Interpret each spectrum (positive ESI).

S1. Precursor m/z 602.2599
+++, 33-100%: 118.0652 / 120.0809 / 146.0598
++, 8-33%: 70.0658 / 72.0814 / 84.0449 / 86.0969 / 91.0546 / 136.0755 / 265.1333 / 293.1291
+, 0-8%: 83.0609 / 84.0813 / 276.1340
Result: Composition C32H36N5O7+; not identified further. CE 27.5.

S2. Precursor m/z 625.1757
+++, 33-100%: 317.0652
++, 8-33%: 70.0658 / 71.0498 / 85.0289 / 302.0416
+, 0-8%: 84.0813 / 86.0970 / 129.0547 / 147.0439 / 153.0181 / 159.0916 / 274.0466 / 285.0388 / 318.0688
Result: Putatively Isorhamnetin 3-O-neohesperidoside (C28H32O16, [M+H]+): COc1cc(-c2oc3cc(O)cc(O)c3c(=O)c2OC2OC(CO)C(O)C(O)C2OC2OC(C)C(O)C(O)C2O)ccc1O Could also be COc1cc(-c2oc3cc(O)cc(O)c3c(=O)c2OCC2OC(OC3OC(C)C(O)C(O)C3O)C(O)C(O)C2O)ccc1O. CE 27.5.

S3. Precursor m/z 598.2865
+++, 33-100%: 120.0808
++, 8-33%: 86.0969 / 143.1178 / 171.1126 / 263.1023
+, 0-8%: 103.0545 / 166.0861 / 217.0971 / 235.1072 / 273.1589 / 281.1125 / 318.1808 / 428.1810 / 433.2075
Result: Composition C30H40N5O8+; not identified further. CE 27.5.

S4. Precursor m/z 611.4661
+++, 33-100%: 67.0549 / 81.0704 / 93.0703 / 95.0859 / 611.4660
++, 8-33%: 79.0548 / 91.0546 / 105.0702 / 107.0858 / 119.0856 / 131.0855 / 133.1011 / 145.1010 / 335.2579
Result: Composition C39H63O5+; not identified further. CE 27.5.

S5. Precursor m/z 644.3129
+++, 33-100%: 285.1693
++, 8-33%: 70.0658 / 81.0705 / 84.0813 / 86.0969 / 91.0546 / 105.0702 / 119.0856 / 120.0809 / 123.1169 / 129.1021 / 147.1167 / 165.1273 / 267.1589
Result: Composition C27H50NO16+; not identified further. CE 27.5.

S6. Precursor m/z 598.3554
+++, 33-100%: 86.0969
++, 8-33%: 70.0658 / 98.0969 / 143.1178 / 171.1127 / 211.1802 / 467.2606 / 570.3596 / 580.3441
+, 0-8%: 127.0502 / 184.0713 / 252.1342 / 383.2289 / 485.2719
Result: Likely formula C27H47N7O8 ([M+H]+, ion C27H48N7O8+). CE 27.5.

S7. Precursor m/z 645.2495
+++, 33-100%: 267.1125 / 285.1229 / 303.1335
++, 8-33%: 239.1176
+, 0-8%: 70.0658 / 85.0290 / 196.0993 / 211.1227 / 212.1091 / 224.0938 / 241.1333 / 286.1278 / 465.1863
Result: Unassigned. CE 27.5.

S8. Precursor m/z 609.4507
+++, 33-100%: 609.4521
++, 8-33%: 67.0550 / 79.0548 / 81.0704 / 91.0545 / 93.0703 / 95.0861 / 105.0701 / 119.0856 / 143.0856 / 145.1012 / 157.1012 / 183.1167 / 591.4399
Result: Composition C39H61O5+; not identified further. CE 27.5.

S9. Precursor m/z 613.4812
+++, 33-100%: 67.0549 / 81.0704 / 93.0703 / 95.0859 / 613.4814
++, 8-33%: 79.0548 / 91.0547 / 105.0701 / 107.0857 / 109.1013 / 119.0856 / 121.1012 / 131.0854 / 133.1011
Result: Likely formula C39H64O5 ([M+H]+, ion C39H65O5+). CE 27.5.

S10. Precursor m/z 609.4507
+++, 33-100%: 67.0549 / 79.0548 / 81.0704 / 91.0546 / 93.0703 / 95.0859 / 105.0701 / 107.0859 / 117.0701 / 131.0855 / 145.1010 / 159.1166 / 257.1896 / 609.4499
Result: Composition C39H61O5+; not identified further. CE 27.5.

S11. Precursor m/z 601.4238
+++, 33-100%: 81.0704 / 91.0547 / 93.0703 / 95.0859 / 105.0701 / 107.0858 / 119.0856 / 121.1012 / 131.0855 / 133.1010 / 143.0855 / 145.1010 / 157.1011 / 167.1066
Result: Composition C40H57O4+; not identified further. CE 27.5.

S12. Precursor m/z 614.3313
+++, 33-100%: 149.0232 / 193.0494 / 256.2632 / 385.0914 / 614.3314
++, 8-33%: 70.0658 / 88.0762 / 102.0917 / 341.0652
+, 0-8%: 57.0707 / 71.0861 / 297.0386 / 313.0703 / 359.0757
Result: Formula only (level 4): ion C34H48NO9+; adduct uncertain. CE 27.5.

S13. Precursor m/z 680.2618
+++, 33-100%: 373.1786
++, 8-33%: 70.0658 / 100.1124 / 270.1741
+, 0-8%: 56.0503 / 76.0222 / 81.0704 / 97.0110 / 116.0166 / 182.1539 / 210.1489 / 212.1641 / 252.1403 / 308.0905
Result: Not annotated. CE 27.5.

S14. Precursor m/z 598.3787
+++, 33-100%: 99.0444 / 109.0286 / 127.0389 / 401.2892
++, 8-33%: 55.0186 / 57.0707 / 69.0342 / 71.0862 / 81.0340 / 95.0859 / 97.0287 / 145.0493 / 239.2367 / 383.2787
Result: Likely formula C28H52O12 ([M+NH4]+, ion C28H56NO12+). CE 27.5.

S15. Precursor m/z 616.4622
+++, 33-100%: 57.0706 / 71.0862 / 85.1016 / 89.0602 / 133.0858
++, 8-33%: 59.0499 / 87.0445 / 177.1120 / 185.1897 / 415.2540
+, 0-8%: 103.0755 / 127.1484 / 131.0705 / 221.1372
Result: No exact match. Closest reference: Polidocanol, CCCCCCCCCCCCOCCOCCOCCOCCOCCOCCOCCOCCOCCO ([M+NH4]+ 600.4681), shifted by +15.9949 (+O). 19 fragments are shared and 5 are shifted. Formula C30H62O11, [M+NH4]+. Most simply an extra oxygen (hydroxylated or oxidized form), position undetermined. The formula is firmer than the structure. CE 27.5.

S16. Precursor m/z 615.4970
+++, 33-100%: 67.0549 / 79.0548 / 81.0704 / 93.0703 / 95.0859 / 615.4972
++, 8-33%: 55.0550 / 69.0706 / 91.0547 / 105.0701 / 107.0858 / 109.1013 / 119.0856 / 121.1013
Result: Likely formula C39H66O5 ([M+H]+, ion C39H67O5+). CE 27.5.

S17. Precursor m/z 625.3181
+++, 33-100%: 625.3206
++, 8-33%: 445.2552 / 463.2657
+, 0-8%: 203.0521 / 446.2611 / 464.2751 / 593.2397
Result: Likely formula C30H50O12 ([M+Na]+, ion C30H50NaO12+). CE 27.5.
Ranked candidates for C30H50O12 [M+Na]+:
- CCC=CCC=CCC=CCCCCCCCC(=O)OCC1(OC2OC(CO)C(O)C(O)C2O)OC(CO)C(O)C1O: 0.12
- CCC=CCC=CCC=CCCCCCCCC(=O)OCC1OC(CO)(OC2OC(CO)C(O)C(O)C2O)C(O)C1O: 0.08
- CCC=CCC=CCC=CCCCCCCCC(=O)OC1C(OC2OC(CO)C(O)C(O)C2O)OC(CO)C(O)C1O: 0.06
- CCC=CCC=CCC=CCCCCCCCC(=O)OCC1OC(OC2(CO)OC(CO)C(O)C2O)C(O)C(O)C1O: 0.05
- none of these: 0.69

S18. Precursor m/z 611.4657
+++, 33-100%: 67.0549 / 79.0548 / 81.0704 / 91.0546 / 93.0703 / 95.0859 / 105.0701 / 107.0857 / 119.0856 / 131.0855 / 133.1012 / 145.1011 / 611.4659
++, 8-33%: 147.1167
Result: Composition C39H63O5+; not identified further. CE 27.5.

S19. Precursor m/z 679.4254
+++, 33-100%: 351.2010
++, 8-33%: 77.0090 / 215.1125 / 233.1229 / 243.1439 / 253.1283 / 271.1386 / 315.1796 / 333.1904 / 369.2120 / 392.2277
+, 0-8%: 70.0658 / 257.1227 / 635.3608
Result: No confident match or formula. CE 27.5.

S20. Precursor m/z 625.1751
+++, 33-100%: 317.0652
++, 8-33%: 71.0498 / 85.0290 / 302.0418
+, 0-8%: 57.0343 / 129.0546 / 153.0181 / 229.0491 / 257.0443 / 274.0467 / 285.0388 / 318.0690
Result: Composition C28H33O16+; not identified further. Class: Flavonoids. CE 27.5.

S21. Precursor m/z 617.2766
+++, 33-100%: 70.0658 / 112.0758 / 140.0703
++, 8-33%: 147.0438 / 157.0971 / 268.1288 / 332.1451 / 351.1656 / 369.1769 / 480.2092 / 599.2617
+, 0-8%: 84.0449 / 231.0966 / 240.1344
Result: Likely formula C25H40N6O12 ([M+H]+, ion C25H41N6O12+). CE 27.5.
Ranked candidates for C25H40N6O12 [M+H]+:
- CC(=O)N1CCCC1C(=O)NC(CCC(N)=O)C(=O)NC(C(=O)NC(CCC(=O)O)C(=O)NC(C(=O)O)C(C)O)C(C)O (in silico): 0.19
- none of these: 0.81

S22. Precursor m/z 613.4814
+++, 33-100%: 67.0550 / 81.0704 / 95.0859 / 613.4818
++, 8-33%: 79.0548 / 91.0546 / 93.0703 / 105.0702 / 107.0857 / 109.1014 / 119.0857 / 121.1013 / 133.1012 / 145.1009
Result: Likely formula C39H64O5 ([M+H]+, ion C39H65O5+). CE 27.5.

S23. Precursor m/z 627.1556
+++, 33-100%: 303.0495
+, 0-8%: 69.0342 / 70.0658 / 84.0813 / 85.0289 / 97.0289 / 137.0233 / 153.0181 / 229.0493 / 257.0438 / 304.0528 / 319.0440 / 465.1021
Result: Quercetin 3-O-sophoroside, C27H30O17, [M+H]+, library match (level 2). SMILES OCC1OC(OC2C(Oc3c(-c4ccc(O)c(O)c4)oc4cc(O)cc(O)c4c3=O)OC(CO)C(O)C2O)C(O)C(O)C1O Could also be Quercetin 3-gentiobioside (O=c1c(OC2OC(COC3OC(CO)C(O)C(O)C3O)C(O)C(O)C2O)c(-c2ccc(O)c(O)c2)oc2cc(O)cc(O)c12). CE 27.5.

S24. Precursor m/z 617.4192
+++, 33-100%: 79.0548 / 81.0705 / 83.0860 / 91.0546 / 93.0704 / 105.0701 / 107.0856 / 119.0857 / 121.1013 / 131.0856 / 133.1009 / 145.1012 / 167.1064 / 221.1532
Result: Likely formula C40H56O5 ([M+H]+, ion C40H57O5+). CE 27.5.

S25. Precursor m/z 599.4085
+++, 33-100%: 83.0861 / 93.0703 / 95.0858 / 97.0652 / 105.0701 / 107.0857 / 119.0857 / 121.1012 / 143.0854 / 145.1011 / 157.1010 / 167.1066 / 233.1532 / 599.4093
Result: Composition C40H55O4+; not identified further. CE 27.5.

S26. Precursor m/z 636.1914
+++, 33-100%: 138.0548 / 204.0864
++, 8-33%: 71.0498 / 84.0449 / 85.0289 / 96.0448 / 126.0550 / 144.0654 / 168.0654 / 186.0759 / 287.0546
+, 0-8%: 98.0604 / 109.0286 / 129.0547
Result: Composition C29H34NO15+; not identified further. CE 27.5.

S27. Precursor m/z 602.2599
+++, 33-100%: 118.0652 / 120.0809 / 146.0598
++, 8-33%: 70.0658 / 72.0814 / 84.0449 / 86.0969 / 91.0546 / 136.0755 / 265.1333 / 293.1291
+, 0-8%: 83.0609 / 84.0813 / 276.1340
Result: Composition C32H36N5O7+; not identified further. CE 27.5.

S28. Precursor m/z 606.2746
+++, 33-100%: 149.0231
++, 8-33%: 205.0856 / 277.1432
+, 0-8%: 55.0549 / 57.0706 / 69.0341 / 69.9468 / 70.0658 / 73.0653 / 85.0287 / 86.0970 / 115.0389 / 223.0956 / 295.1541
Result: Likely formula C27H40O14 ([M+NH4]+, ion C27H44NO14+). CE 27.5.

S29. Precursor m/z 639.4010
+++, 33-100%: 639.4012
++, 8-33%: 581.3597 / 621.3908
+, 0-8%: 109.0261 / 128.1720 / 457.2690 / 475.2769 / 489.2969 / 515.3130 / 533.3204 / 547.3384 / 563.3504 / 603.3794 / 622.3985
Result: Unknown. CE 27.5.

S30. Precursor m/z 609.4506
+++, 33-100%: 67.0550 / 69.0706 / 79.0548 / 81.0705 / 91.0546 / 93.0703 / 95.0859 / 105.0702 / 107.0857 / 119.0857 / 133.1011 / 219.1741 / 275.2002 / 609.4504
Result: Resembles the [M+H-H2O]+ spectrum of DG 36:6 (m/z 595.4721); the precursor differs by +O -H2. 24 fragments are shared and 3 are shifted. Ion formula C39H61O5+. Treat the relationship as a lead only. CE 27.5.

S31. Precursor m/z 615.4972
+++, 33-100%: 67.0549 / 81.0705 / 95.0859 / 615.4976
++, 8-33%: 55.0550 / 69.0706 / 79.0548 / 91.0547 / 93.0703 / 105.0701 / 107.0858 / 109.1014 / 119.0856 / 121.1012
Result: Likely formula C39H66O5 ([M+H]+, ion C39H67O5+). CE 27.5.

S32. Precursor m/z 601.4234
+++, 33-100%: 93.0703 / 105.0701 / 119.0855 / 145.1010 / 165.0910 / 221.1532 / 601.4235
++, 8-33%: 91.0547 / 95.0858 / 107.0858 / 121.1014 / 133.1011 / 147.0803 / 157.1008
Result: Composition C40H57O4+; not identified further. CE 27.5.

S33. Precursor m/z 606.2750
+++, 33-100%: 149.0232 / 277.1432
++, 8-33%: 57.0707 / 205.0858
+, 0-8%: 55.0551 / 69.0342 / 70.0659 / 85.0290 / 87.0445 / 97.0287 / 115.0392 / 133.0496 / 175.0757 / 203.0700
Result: Likely formula C27H40O14 ([M+NH4]+, ion C27H44NO14+). CE 27.5.

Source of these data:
Organism listed for the study: Polygonatum cyrtonema
MS platform: Q Exactive
Study: Reference metabolome of Polygonatum cyrtonema, several tissues, redundant spectra removed
